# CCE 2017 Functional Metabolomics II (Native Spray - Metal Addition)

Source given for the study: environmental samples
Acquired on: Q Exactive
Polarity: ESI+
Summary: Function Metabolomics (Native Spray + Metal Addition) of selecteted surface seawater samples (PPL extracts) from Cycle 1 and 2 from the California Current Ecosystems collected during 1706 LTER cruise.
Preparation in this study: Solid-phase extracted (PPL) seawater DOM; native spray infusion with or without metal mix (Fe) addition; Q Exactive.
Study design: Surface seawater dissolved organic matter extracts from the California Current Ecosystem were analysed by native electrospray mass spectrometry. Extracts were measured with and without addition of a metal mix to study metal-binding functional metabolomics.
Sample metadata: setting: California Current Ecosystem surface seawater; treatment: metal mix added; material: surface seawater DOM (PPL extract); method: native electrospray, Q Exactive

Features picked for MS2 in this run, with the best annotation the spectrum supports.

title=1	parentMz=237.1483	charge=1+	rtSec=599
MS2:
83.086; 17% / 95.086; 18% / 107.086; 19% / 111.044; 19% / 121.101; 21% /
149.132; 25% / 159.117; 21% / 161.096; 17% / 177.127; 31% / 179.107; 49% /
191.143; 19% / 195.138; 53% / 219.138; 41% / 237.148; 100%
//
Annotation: Likely formula C14H20O3 ([M+H]+, ion C14H21O3+).
Annotated peaks: 83.086: C6H11+ (loss of C8H10O3) | 95.086: C7H11+ (loss of C7H10O3) | 107.086: C8H11+ (loss of C6H10O3) | 111.044: C6H7O2+ (loss of C8H14O) | 149.132: C11H17+ (loss of C3H4O3) | 159.117: C12H15+ (loss of C2H6O3) | 161.096: C11H13O+ (loss of C3H8O2) | 177.127: C12H17O+ (loss of C2H4O2) | 179.107: C11H15O2+ (loss of C3H6O) | 191.143: C13H19O+ (loss of CH2O2) | 195.138: C12H19O2+ (loss of C2H2O) | 219.138: C14H19O2+ (loss of H2O) | 237.148: C14H21O3+ (precursor)

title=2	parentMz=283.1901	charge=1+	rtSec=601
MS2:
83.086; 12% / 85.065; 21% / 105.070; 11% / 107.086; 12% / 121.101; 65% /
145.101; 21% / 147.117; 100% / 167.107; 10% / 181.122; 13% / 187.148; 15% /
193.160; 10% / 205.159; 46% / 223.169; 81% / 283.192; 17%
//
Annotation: Likely formula C16H26O4 ([M+H]+, ion C16H27O4+).
Annotated peaks: 83.086: C6H11+ | 85.065: C5H9O+ (loss of C11H18O3) | 105.070: C8H9+ (loss of C8H18O4) | 107.086: C8H11+ (loss of C8H16O4) | 145.101: C11H13+ (loss of C5H14O4) | 147.117: C11H15+ (loss of C5H12O4) | 167.107: C10H15O2+ (loss of C6H12O2) | 181.122: C11H17O2+ (loss of C5H10O2) | 187.148: C14H19+ (loss of C2H8O4) | 193.160: C13H21O+ (loss of C3H6O3) | 205.159: C14H21O+ (loss of C2H6O3) | 223.169: C14H23O2+ (loss of C2H4O2) | 283.192: C16H27O4+ (precursor)

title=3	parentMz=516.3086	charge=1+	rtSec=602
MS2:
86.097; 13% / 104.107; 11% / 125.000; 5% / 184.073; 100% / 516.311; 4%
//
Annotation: LPC 18:4, C26H46NO7P, [M+H]+; lysophosphatidylcholine by its class-specific fragments.
Annotated peaks: 86.097: C5H12N+ | 104.107: C5H14NO+ | 125.000: C2H6O4P+ | 184.073: C5H15NO4P+ | 516.311: C26H47NO7P+ (precursor)

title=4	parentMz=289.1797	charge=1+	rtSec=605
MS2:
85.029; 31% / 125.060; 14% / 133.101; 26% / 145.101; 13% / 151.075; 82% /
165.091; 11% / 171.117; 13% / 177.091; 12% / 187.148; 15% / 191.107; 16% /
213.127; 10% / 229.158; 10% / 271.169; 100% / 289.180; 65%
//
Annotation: Composition C18H25O3+; not identified further.
Annotated peaks: 85.029: C4H5O2+ | 125.060: C7H9O2+ (loss of C11H16O) | 133.101: C10H13+ (loss of C8H12O3) | 145.101: C11H13+ (loss of C7H12O3) | 151.075: C9H11O2+ (loss of C9H14O) | 165.091: C10H13O2+ (loss of C8H12O) | 171.117: C13H15+ (loss of C5H10O3) | 177.091: C11H13O2+ (loss of C7H12O) | 191.107: C12H15O2+ (loss of C6H10O) | 271.169: C18H23O2+ (loss of H2O) | 289.180: C18H25O3+ (precursor)

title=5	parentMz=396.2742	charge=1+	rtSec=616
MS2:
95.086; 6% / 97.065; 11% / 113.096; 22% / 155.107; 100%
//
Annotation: Composition C22H38NO5+; not identified further.
Annotated peaks: 95.086: C7H11+ | 97.065: C6H9O+ | 113.096: C7H13O+ | 155.107: C9H15O2+

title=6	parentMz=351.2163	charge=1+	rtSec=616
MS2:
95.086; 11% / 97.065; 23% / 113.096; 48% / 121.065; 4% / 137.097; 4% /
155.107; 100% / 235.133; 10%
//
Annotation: Composition C20H31O5+; not identified further.
Annotated peaks: 95.086: C7H11+ | 97.065: C6H9O+ | 113.096: C7H13O+ | 121.065: C8H9O+ | 155.107: C9H15O2+ (loss of C11H16O3)

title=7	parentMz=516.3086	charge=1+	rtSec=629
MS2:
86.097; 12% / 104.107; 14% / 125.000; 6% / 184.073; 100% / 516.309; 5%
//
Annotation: [M+H]+ of LPC 18:4, C26H46NO7P (rule-based lipid annotation).
Annotated peaks: 86.097: C5H12N+ | 104.107: C5H14NO+ | 125.000: C2H6O4P+ | 184.073: C5H15NO4P+ | 516.309: C26H47NO7P+ (precursor)

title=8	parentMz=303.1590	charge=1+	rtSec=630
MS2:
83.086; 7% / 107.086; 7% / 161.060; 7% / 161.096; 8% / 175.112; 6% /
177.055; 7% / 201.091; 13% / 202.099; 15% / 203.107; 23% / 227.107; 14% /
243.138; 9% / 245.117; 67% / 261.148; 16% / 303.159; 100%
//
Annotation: Composition C18H23O4+; not identified further.
Annotated peaks: 83.086: C6H11+ | 107.086: C8H11+ (loss of C10H12O4) | 161.060: C10H9O2+ (loss of C8H14O2) | 161.096: C11H13O+ (loss of C7H10O3) | 175.112: C12H15O+ (loss of C6H8O3) | 177.055: C10H9O3+ (loss of C8H14O) | 201.091: C13H13O2+ (loss of C5H10O2) | 202.099: C13H14O2+• | 203.107: C13H15O2+ (loss of C5H8O2) | 227.107: C15H15O2+ (loss of C3H8O2) | 245.117: C15H17O3+ (loss of C3H6O) | 303.159: C18H23O4+ (precursor)

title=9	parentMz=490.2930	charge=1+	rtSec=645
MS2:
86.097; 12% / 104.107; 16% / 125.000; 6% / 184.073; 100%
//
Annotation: LPC 16:3, C24H44NO7P, [M+H]+; lysophosphatidylcholine by its class-specific fragments.
Annotated peaks: 86.097: C5H12N+ | 104.107: C5H14NO+ | 125.000: C2H6O4P+ | 184.073: C5H15NO4P+

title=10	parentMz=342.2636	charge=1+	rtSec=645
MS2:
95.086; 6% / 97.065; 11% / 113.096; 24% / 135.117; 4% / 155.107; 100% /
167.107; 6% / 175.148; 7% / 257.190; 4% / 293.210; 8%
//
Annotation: Likely formula C19H32O4 ([M+NH4]+, ion C19H36NO4+).
Annotated peaks: 95.086: C7H11+ | 97.065: C6H9O+ | 113.096: C7H13O+ | 135.117: C10H15+ | 155.107: C9H15O2+ (loss of C10H21NO2) | 167.107: C10H15O2+ (loss of C9H21NO2) | 175.148: C13H19+ (loss of C6H17NO4)

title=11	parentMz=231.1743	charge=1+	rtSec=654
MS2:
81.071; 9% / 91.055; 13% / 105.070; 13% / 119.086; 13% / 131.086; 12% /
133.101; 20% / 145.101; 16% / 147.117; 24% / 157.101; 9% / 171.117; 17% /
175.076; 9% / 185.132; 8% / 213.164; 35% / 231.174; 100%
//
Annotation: Composition C16H23O+; not identified further.
Annotated peaks: 81.071: C6H9+ (loss of C10H14O) | 91.055: C7H7+ (loss of C9H16O) | 105.070: C8H9+ (loss of C8H14O) | 119.086: C9H11+ (loss of C7H12O) | 131.086: C10H11+ (loss of C6H12O) | 133.101: C10H13+ (loss of C6H10O) | 145.101: C11H13+ (loss of C5H10O) | 147.117: C11H15+ (loss of C5H8O) | 157.101: C12H13+ (loss of C4H10O) | 171.117: C13H15+ (loss of C3H8O) | 185.132: C14H17+ (loss of C2H6O) | 213.164: C16H21+ (loss of H2O) | 231.174: C16H23O+ (precursor)

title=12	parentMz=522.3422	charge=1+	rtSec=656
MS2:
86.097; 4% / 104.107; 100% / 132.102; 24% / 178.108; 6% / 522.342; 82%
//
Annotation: Level 4: C29H48NO7+.
Annotated peaks: 86.097: C5H12N+ | 104.107: C5H14NO+ | 132.102: C6H14NO2+ | 178.108: C7H16NO4+ | 522.342: C29H48NO7+ (precursor)

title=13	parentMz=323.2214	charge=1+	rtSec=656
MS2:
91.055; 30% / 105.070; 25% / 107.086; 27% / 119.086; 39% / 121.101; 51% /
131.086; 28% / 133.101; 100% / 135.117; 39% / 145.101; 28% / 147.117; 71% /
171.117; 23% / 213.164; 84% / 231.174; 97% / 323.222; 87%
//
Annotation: Composition C19H31O4+; not identified further.
Annotated peaks: 91.055: C7H7+ | 105.070: C8H9+ | 107.086: C8H11+ | 119.086: C9H11+ | 131.086: C10H11+ (loss of C9H20O4) | 133.101: C10H13+ (loss of C9H18O4) | 135.117: C10H15+ (loss of C9H16O4) | 145.101: C11H13+ (loss of C8H18O4) | 147.117: C11H15+ (loss of C8H16O4) | 171.117: C13H15+ (loss of C6H16O4) | 213.164: C16H21+ (loss of C3H10O4) | 231.174: C16H23O+ (loss of C3H8O3) | 323.222: C19H31O4+ (precursor)

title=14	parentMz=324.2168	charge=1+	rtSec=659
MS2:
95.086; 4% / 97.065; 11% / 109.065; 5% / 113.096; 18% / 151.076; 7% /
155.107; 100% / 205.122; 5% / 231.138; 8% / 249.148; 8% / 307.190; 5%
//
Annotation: Likely formula C18H26O4 ([M+NH4]+, ion C18H30NO4+).
Annotated peaks: 97.065: C6H9O+ | 109.065: C7H9O+ | 113.096: C7H13O+ | 151.076: C9H11O2+ (loss of C9H19NO2) | 155.107: C9H15O2+ (loss of C9H15NO2) | 231.138: C15H19O2+ (loss of C3H11NO2) | 249.148: C15H21O3+ (loss of C3H9NO)

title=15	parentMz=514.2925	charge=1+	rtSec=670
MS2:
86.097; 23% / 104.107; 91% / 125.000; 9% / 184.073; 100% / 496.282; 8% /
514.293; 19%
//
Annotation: Level 3: LPC 18:5 | C26H44NO7P | [M+H]+.
Annotated peaks: 86.097: C5H12N+ | 104.107: C5H14NO+ | 125.000: C2H6O4P+ | 184.073: C5H15NO4P+ | 496.282: C26H43NO6P+ (loss of H2O) | 514.293: C26H45NO7P+ (precursor)

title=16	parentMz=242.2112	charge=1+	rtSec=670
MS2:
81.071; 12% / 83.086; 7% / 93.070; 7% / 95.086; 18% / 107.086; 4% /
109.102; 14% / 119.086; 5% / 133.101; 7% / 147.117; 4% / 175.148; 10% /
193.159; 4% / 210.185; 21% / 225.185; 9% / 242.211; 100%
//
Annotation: Composition C14H28NO2+; not identified further.
Annotated peaks: 81.071: C6H9+ (loss of C8H19NO2) | 83.086: C6H11+ (loss of C8H17NO2) | 93.070: C7H9+ (loss of C7H19NO2) | 95.086: C7H11+ (loss of C7H17NO2) | 107.086: C8H11+ (loss of C6H17NO2) | 109.102: C8H13+ (loss of C6H15NO2) | 119.086: C9H11+ (loss of C5H17NO2) | 133.101: C10H13+ (loss of C4H15NO2) | 147.117: C11H15+ (loss of C3H13NO2) | 175.148: C13H19+ (loss of CH9NO2) | 193.159: C13H21O+ (loss of CH7NO) | 210.185: C13H24NO+ (loss of CH4O) | 225.185: C14H25O2+ (loss of NH3) | 242.211: C14H28NO2+ (precursor)

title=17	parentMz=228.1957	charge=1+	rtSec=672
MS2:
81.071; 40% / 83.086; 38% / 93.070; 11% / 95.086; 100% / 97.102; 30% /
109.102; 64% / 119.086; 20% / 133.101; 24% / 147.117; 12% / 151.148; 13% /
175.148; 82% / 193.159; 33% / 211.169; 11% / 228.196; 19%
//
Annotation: Composition C13H26NO2+; not identified further. Class: Fatty Acyls.
Annotated peaks: 81.071: C6H9+ (loss of C7H17NO2) | 83.086: C6H11+ (loss of C7H15NO2) | 93.070: C7H9+ (loss of C6H17NO2) | 95.086: C7H11+ (loss of C6H15NO2) | 97.102: C7H13+ (loss of C6H13NO2) | 109.102: C8H13+ (loss of C5H13NO2) | 119.086: C9H11+ (loss of C4H15NO2) | 133.101: C10H13+ (loss of C3H13NO2) | 147.117: C11H15+ (loss of C2H11NO2) | 151.148: C11H19+ (loss of C2H7NO2) | 175.148: C13H19+ (loss of 2 H2O + NH3) | 193.159: C13H21O+ (loss of H2O + NH3) | 211.169: C13H23O2+ (loss of NH3) | 228.196: C13H26NO2+ (precursor)

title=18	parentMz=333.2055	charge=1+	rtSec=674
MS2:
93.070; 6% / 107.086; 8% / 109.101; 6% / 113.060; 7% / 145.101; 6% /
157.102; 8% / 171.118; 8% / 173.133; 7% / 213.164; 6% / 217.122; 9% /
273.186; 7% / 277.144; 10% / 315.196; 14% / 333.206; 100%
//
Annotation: Composition C20H29O4+; not identified further.
Annotated peaks: 93.070: C7H9+ | 107.086: C8H11+ | 109.101: C8H13+ | 113.060: C6H9O2+ | 145.101: C11H13+ (loss of C9H16O4) | 157.102: C12H13+ (loss of C8H16O4) | 171.118: C13H15+ (loss of C7H14O4) | 173.133: C13H17+ (loss of C7H12O4) | 213.164: C16H21+ (loss of C4H8O4) | 217.122: C14H17O2+ (loss of C6H12O2) | 273.186: C18H25O2+ (loss of C2H4O2) | 277.144: C16H21O4+ (loss of C4H8) | 315.196: C20H27O3+ (loss of H2O) | 333.206: C20H29O4+ (precursor)

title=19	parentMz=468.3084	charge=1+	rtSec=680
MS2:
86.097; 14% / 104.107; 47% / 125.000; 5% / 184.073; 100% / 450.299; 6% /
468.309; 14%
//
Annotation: Fragments are those of a lysophosphatidylcholine. Mass fits LPC 14:0, C22H46NO7P, as [M+H]+.
Annotated peaks: 86.097: C5H12N+ | 104.107: C5H14NO+ | 125.000: C2H6O4P+ | 184.073: C5H15NO4P+ | 450.299: C22H45NO6P+ (loss of H2O) | 468.309: C22H47NO7P+ (precursor)

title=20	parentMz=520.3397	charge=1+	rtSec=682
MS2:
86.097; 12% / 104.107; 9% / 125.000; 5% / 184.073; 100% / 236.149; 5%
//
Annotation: lysophosphatidylcholine; LPC 18:2; C26H50NO7P; [M+H]+.
Annotated peaks: 86.097: C5H12N+ | 104.107: C5H14NO+ | 125.000: C2H6O4P+ | 184.073: C5H15NO4P+
